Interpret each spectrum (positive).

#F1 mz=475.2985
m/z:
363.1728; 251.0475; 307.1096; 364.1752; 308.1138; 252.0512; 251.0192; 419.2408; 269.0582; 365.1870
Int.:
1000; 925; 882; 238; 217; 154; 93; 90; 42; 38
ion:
C20H28O4P+; C12H12O4P+; C16H20O4P+; -; -; -; -; -; -; -
Interpretation: Likely formula C28H43O4P ([M+H]+, ion C28H44O4P+). Class: Organic phosphoric acids and derivatives. tR 497 s.
Candidates for C28H43O4P [M+H]+, with the chance of each: bis(2,4-ditert-butylphenyl) hydrogen phosphate, CC(C)(C)c1ccc(OP(=O)(O)Oc2ccc(C(C)(C)C)cc2C(C)(C)C)c(C(C)(C)C)c1 (30%); bis(2,6-ditert-butylphenyl) hydrogen phosphate, CC(C)(C)c1cccc(C(C)(C)C)c1OP(=O)(O)Oc1c(C(C)(C)C)cccc1C(C)(C)C (7%); CC(C)(C)CC(C)(C)c1ccc(OP(=O)(O)Oc2ccc(C(C)(C)CC(C)(C)C)cc2)cc1 (4%); bis(3,5-ditert-butylphenyl) hydrogen phosphate, CC(C)(C)c1cc(OP(=O)(O)Oc2cc(C(C)(C)C)cc(C(C)(C)C)c2)cc(C(C)(C)C)c1 (3%); something else (56%)

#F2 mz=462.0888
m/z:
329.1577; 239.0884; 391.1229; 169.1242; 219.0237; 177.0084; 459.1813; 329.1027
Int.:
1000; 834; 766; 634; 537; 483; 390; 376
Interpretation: No annotation. tR 207 s.

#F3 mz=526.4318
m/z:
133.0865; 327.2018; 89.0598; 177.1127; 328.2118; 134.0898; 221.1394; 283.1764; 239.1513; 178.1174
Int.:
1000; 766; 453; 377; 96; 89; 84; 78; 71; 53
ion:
-; C14H31O8+; -; -; -; -; -; C12H27O7+; -; -
Interpretation: Likely formula C27H56O8 ([M+NH4]+, ion C27H60NO8+). tR 488 s.
Candidates for C27H56O8 [M+NH4]+, with the chance of each: CCCCCCCCCCCCCOCCOCCOCCOCCOCCOCCOCCO (19%); CCCCCCCCCCCC(C)OCCOCCOCCOCCOCCOCCOCCO (in silico) (10%); something else (71%)

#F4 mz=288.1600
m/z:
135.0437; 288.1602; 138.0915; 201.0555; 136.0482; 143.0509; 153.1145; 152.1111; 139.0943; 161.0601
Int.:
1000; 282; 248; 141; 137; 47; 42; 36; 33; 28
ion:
C8H7O2+ methylenedioxybenzyl or methoxybenzoyl; precursor; C8H12NO+; -; -; -; -; -; -; C10H9O2+
Interpretation: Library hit: Piperanine; C17H21NO3; [M+H]+; c1c(CCC=CC(=O)N2CCCCC2)ccc2c1OCO2. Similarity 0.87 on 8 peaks. tR 358 s.

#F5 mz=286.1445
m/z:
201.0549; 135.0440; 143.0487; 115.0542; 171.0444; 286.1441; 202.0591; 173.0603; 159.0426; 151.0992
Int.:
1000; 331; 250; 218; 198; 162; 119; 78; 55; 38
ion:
C12H9O3+ loss of C5H11N; C8H7O2+; C10H7O+; C9H7+; C11H7O2+; precursor; -; C11H9O2+; -; -
Interpretation: Level 2: Piperine | C17H19NO3 | [M+H]+ | c1cc(C=CC=CC(=O)N2CCCCC2)cc2c1OCO2. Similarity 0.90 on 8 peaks. tR 363 s.

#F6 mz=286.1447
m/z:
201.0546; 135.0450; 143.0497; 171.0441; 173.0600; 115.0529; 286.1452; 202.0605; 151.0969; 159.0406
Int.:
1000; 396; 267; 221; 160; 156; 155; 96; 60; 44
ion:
C12H9O3+ loss of C5H11N; C8H7O2+; C10H7O+; C11H7O2+; C11H9O2+; -; precursor; -; -; -
Interpretation: [M+H]+ of Piperine (C17H19NO3); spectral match. O=C(C=CC=Cc1ccc2c(c1)OCO2)N1CCCCC1. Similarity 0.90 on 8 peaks. tR 586 s.

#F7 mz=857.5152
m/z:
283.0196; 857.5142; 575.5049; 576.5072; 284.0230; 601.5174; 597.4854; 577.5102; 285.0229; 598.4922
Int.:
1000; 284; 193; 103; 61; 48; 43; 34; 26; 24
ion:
C6H13NaO9P+; precursor; C37H67O4+; -; -; C37H70NaO4+; -; -; -; -
Interpretation: Likely formula C43H79O13P ([M+Na]+, ion C43H79NaO13P+). Class: Glycerophospholipids. tR 790 s.

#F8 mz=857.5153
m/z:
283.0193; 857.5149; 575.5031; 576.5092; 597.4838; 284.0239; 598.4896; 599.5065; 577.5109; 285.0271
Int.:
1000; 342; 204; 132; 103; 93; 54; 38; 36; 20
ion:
C6H13NaO9P+; -; -; -; -; -; -; -; -; -
Interpretation: Likely formula C43H79O13P ([M+Na]+, ion C43H79NaO13P+). tR 597 s.

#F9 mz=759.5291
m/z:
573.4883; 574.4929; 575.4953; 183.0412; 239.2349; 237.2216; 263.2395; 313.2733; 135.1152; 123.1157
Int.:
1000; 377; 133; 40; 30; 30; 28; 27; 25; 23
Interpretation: No confident match or formula. tR 651 s.

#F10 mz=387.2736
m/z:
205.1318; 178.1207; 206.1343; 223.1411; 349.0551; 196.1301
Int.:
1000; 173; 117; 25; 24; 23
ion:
C10H18N2NaO+; C9H17NNaO+; -; -; -; -
Interpretation: Ion formula C20H36N4NaO2+; adduct and structure open. tR 248 s.

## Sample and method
Source given for the study: food metagenome
Mass spectrometer: maXis
Study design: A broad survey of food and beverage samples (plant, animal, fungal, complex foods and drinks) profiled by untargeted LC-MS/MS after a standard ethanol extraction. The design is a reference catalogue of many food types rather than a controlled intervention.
Food category: food_source_plant
Extract: ethanol-water (19:1)
Material: Apple_raw
Method: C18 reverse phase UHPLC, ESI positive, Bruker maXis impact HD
Setting: solid material, frozen
Data set: GFOP - Food - Beverage - Data set 1
